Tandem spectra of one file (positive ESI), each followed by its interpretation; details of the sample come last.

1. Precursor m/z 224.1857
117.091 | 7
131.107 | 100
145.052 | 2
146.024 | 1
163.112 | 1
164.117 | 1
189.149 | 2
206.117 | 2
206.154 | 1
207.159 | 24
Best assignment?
Ion C10H26NO4+, likely [M+NH4]+ of C10H22O4; structure open. Likely class: Organooxygen compounds. Estimated probability 0.98. Elutes at 4.7 min.
Assigned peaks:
117.091: C6H13O2+
131.107: C7H15O2+ (C3H11NO2 lost)
207.159: C10H23O4+ (NH3 lost)
Ranked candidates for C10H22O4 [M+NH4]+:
COCC(C)OCC(C)OCC(C)O, p=8%
3-[3-(3-methoxypropoxy)propoxy]propan-1-ol, COCCCOCCCOCCCO, p=7%
1-[1-(2-methoxypropoxy)propan-2-yloxy]propan-2-ol, COC(C)COCC(C)OCC(C)O, p=7%
1-[2-(2-methoxypropoxy)propoxy]propan-2-ol, COC(C)COC(C)COCC(C)O, p=3%
not listed, p=75%

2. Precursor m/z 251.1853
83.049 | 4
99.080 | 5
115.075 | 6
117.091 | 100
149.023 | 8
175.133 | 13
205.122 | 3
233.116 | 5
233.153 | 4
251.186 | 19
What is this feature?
Ion C12H27O5+, likely [M+H]+ of C12H26O5; structure open. Estimated probability 0.97. Elutes at 4.7 min.
Assigned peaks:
99.080: C6H11O+
115.075: C6H11O2+
117.091: C6H13O2+
175.133: C9H19O3+ (C3H8O2 lost)
251.186: C12H27O5+ (precursor)

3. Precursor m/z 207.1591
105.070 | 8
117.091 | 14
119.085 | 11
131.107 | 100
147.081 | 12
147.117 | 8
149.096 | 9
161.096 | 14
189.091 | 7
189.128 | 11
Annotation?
Ion C10H23O4+, likely [M+H]+ of C10H22O4; structure open. Estimated probability 0.98. Elutes at 4.8 min.
Assigned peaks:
105.070: C8H9+
117.091: C6H13O2+ (C4H10O2 lost)
119.085: C9H11+ (CH12O4 lost)
131.107: C7H15O2+ (C3H8O2 lost)

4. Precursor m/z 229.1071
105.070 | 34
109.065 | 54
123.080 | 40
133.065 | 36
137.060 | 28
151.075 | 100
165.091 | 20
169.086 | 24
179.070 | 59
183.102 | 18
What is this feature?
Ion formula C11H17O5+; adduct and structure open. Estimated probability 1.00. Elutes at 4.8 min.
Assigned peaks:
105.070: C8H9+
109.065: C7H9O+
123.080: C8H11O+
133.065: C9H9O+ (C2H8O4 lost)
137.060: C8H9O2+ (C3H8O3 lost)
151.075: C9H11O2+ (C2H6O3 lost)
165.091: C10H13O2+ (CH2O2 + H2O lost)
169.086: C9H13O3+ (C2H4O2 lost)
179.070: C10H11O3+ (CH6O2 lost)
183.102: C10H15O3+ (CH2O2 lost)

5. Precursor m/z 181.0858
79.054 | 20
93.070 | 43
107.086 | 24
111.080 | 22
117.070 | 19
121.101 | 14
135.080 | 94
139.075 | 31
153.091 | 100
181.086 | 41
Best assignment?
Ion formula C10H13O3+; adduct and structure open. Estimated probability 1.00. Elutes at 4.8 min.
Assigned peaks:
79.054: C6H7+
93.070: C7H9+ (C3H4O3 lost)
107.086: C8H11+ (C2H2O3 lost)
111.080: C7H11O+ (C3H2O2 lost)
117.070: C9H9+ (CH2O2 + H2O lost)
135.080: C9H11O+ (CH2O2 lost)
139.075: C8H11O2+ (C2H2O lost)
153.091: C9H13O2+ (CO lost)
181.086: C10H13O3+ (precursor)

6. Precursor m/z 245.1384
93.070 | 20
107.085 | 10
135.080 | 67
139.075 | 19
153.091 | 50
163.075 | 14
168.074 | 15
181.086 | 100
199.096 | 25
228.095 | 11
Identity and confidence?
Ion C12H21O5+, likely [M+H]+ of C12H20O5; structure open. Estimated probability 0.96. Elutes at 4.8 min.
Assigned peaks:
93.070: C7H9+
107.085: C8H11+
135.080: C9H11O+
139.075: C8H11O2+
153.091: C9H13O2+ (C3H8O3 lost)
163.075: C10H11O2+ (C2H10O3 lost)
181.086: C10H13O3+ (C2H8O2 lost)
199.096: C10H15O4+ (C2H6O lost)

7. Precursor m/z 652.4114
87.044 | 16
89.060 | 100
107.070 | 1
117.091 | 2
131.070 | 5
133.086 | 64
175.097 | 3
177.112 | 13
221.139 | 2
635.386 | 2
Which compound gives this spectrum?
[M+NH4]+ of C28H58O15. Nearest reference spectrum HO-PEG14-OH, OCCOCCOCCOCCOCCOCCOCCOCCOCCOCCOCCOCCOCCOCCO; the fit is partial, so an isomer is as likely. Elutes at 4.8 min.
Assigned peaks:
87.044: C4H7O2+
89.060: C4H9O2+
117.091: C6H13O2+
131.070: C6H11O3+
133.086: C6H13O3+
175.097: C8H15O4+
177.112: C8H17O4+
221.139: C10H21O5+
635.386: C28H59O15+ (NH3 lost)

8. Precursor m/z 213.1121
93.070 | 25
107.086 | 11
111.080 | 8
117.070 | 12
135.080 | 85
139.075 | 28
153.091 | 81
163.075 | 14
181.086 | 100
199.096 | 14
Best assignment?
Ion formula C11H17O4+; adduct and structure open. Estimated probability 1.00. Elutes at 4.9 min.
Assigned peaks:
93.070: C7H9+
107.086: C8H11+
111.080: C7H11O+
117.070: C9H9+ (C2H8O4 lost)
135.080: C9H11O+ (C2H6O3 lost)
139.075: C8H11O2+ (C3H6O2 lost)
153.091: C9H13O2+ (C2H4O2 lost)
163.075: C10H11O2+ (CH6O2 lost)
181.086: C10H13O3+ (CH4O lost)
199.096: C10H15O4+ (CH2 lost)

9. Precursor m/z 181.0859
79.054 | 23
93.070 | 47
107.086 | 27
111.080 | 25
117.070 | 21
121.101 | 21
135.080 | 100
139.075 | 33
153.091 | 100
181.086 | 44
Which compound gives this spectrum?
Ion formula C10H13O3+; adduct and structure open. Estimated probability 1.00. Elutes at 4.9 min.
Assigned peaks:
79.054: C6H7+
93.070: C7H9+ (C3H4O3 lost)
107.086: C8H11+ (C2H2O3 lost)
111.080: C7H11O+ (C3H2O2 lost)
117.070: C9H9+ (CH2O2 + H2O lost)
135.080: C9H11O+ (CH2O2 lost)
139.075: C8H11O2+ (C2H2O lost)
153.091: C9H13O2+ (CO lost)
181.086: C10H13O3+ (precursor)

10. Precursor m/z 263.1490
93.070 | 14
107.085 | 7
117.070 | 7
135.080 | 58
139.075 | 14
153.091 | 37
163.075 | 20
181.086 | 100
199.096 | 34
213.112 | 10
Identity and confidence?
Ion C12H23O6+, likely [M+H]+ of C12H22O6; structure open. Estimated probability 1.00. Elutes at 4.9 min.
Assigned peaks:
93.070: C7H9+
107.085: C8H11+
117.070: C9H9+
135.080: C9H11O+
139.075: C8H11O2+
153.091: C9H13O2+
163.075: C10H11O2+
181.086: C10H13O3+ (C2H10O3 lost)
199.096: C10H15O4+ (C2H8O2 lost)
213.112: C11H17O4+ (CH6O2 lost)

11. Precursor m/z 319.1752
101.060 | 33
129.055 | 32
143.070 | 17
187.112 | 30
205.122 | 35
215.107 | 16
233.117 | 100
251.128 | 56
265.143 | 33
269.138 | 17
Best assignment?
Ion C15H27O7+, likely [M+H]+ of C15H26O7; structure open. Estimated probability 0.98. Elutes at 4.9 min.
Assigned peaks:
101.060: C5H9O2+
129.055: C6H9O3+
143.070: C7H11O3+
187.112: C13H15O+
205.122: C13H17O2+
215.107: C14H15O2+
233.117: C14H17O3+ (CH10O4 lost)
251.128: C14H19O4+ (CH8O3 lost)
265.143: C15H21O4+ (3 H2O lost)
269.138: C14H21O5+ (CH6O2 lost)

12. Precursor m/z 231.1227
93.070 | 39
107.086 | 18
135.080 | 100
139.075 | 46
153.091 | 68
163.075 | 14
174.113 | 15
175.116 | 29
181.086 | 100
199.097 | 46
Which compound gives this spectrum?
Ion C11H19O5+, likely [M+H]+ of C11H18O5; structure open. Estimated probability 0.96. Elutes at 4.9 min.
Assigned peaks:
93.070: C7H9+
107.086: C8H11+
135.080: C9H11O+ (C2H8O4 lost)
139.075: C8H11O2+ (C3H8O3 lost)
153.091: C9H13O2+ (C2H6O3 lost)
163.075: C10H11O2+ (CH8O3 lost)
181.086: C10H13O3+ (CH6O2 lost)
199.097: C10H15O4+ (CH4O lost)

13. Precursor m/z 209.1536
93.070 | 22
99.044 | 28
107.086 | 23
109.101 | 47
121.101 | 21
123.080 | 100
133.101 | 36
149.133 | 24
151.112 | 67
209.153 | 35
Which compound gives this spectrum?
Ion formula C13H21O2+; adduct and structure open. Estimated probability 1.00. Elutes at 4.9 min.
Assigned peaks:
93.070: C7H9+
99.044: C5H7O2+
107.086: C8H11+
109.101: C8H13+
123.080: C8H11O+ (C5H10O lost)
133.101: C10H13+ (C3H8O2 lost)
149.133: C11H17+ (C2H4O2 lost)
151.112: C10H15O+ (C3H6O lost)
209.153: C13H21O2+ (precursor)

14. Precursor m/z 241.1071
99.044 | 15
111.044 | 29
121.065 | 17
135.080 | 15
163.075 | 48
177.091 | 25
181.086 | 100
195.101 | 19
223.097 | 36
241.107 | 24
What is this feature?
Ion formula C12H17O5+; adduct and structure open. Estimated probability 1.00. Elutes at 5.0 min.
Assigned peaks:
99.044: C5H7O2+
111.044: C6H7O2+
121.065: C8H9O+
135.080: C9H11O+
163.075: C10H11O2+ (C2H6O3 lost)
177.091: C11H13O2+ (CH2O2 + H2O lost)
181.086: C10H13O3+ (C2H4O2 lost)
195.101: C11H15O3+ (CH2O2 lost)
223.097: C12H15O4+ (H2O lost)
241.107: C12H17O5+ (precursor)

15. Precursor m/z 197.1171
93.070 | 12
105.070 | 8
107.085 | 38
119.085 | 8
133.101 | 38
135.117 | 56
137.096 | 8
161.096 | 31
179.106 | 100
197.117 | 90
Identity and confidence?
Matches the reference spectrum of Loliolide. Formula C11H16O3, ion [M+H]+, structure CC1(C)CC(O)CC2(C)OC(=O)C=C12. Elutes at 5.0 min.
Assigned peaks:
93.070: C7H9+
105.070: C8H9+ (C3H8O3 lost)
107.085: C8H11+ (C3H6O3 lost)
119.085: C9H11+ (C2H6O3 lost)
133.101: C10H13+ (CH2O2 + H2O lost)
135.117: C10H15+ (CH2O3 lost)
137.096: C9H13O+ (C2H4O2 lost)
161.096: C11H13O+ (2 H2O lost)
179.106: C11H15O2+ (H2O lost)
197.117: C11H17O3+ (precursor)

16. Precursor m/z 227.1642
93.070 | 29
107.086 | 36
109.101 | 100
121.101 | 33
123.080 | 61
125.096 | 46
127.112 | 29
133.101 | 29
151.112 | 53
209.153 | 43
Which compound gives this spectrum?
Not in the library, but it fragments like 7-methylidene-10-oxo-4-propan-2-ylundec-5-enoic acid (C=C(C=CC(CCC(=O)O)C(C)C)CCC(C)=O) offset by -26.0157 = -C2H2. That gives C13H22O3 ([M+H]+). Treat the relationship as a lead only. Elutes at 5.0 min.
Assigned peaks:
93.070: C7H9+
107.086: C8H11+
109.101: C8H13+
123.080: C8H11O+
127.112: C8H15O+
133.101: C10H13+ (C3H10O3 lost)
151.112: C10H15O+ (C3H8O2 lost)
209.153: C13H21O2+ (H2O lost)

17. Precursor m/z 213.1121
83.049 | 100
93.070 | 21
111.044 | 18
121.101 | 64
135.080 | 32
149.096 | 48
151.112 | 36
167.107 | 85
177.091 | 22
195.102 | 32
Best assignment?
Ion C11H17O4+, likely [M+H]+ of C11H16O4; structure open. Estimated probability 0.92. Elutes at 5.0 min.
Assigned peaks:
83.049: C5H7O+
93.070: C7H9+
111.044: C6H7O2+
135.080: C9H11O+ (C2H6O3 lost)
149.096: C10H13O+ (CH2O2 + H2O lost)
151.112: C10H15O+ (CH2O3 lost)
167.107: C10H15O2+ (CH2O2 lost)
177.091: C11H13O2+ (2 H2O lost)
195.102: C11H15O3+ (H2O lost)

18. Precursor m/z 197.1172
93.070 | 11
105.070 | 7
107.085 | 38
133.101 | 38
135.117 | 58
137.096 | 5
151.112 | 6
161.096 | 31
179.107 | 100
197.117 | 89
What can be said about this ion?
Putatively Loliolide (C11H16O3, [M+H]+): CC1(C)CC(O)CC2(C)OC(=O)C=C12. Elutes at 5.1 min.
Assigned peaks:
93.070: C7H9+
105.070: C8H9+ (C3H8O3 lost)
107.085: C8H11+ (C3H6O3 lost)
133.101: C10H13+ (CH2O2 + H2O lost)
135.117: C10H15+ (CH2O3 lost)
137.096: C9H13O+ (C2H4O2 lost)
151.112: C10H15O+ (CH2O2 lost)
161.096: C11H13O+ (2 H2O lost)
179.107: C11H15O2+ (H2O lost)
197.117: C11H17O3+ (precursor)

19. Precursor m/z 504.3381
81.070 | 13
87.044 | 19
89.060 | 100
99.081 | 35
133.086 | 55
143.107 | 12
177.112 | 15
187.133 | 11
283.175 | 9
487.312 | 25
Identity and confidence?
Ion C22H50NO11+, likely [M+NH4]+ of C22H46O11; structure open. Likely class: Organooxygen compounds. Estimated probability 0.97. Elutes at 5.1 min.
Assigned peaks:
81.070: C6H9+
87.044: C4H7O2+
89.060: C4H9O2+
99.081: C6H11O+
133.086: C6H13O3+
143.107: C8H15O2+
177.112: C8H17O4+
187.133: C10H19O3+
283.175: C12H27O7+
487.312: C22H47O11+ (NH3 lost)

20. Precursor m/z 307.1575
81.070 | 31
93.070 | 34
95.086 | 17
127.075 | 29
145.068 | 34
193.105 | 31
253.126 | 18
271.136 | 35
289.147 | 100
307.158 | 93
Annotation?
C14H27O5S+ fits the precursor and fragments; [M+H]+ of C14H26O5S. Structure not assigned. Elutes at 5.1 min.
Assigned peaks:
81.070: C6H9+
93.070: C7H9+
95.086: C7H11+
127.075: C7H11O2+
145.068: C7H13OS+
193.105: C12H17S+
253.126: C14H21O2S+ (3 H2O lost)
271.136: C14H23O3S+ (2 H2O lost)
289.147: C14H25O4S+ (H2O lost)
307.158: C14H27O5S+ (precursor)

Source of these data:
Source given for the study: environmental samples
Acquired on: Q Exactive
Study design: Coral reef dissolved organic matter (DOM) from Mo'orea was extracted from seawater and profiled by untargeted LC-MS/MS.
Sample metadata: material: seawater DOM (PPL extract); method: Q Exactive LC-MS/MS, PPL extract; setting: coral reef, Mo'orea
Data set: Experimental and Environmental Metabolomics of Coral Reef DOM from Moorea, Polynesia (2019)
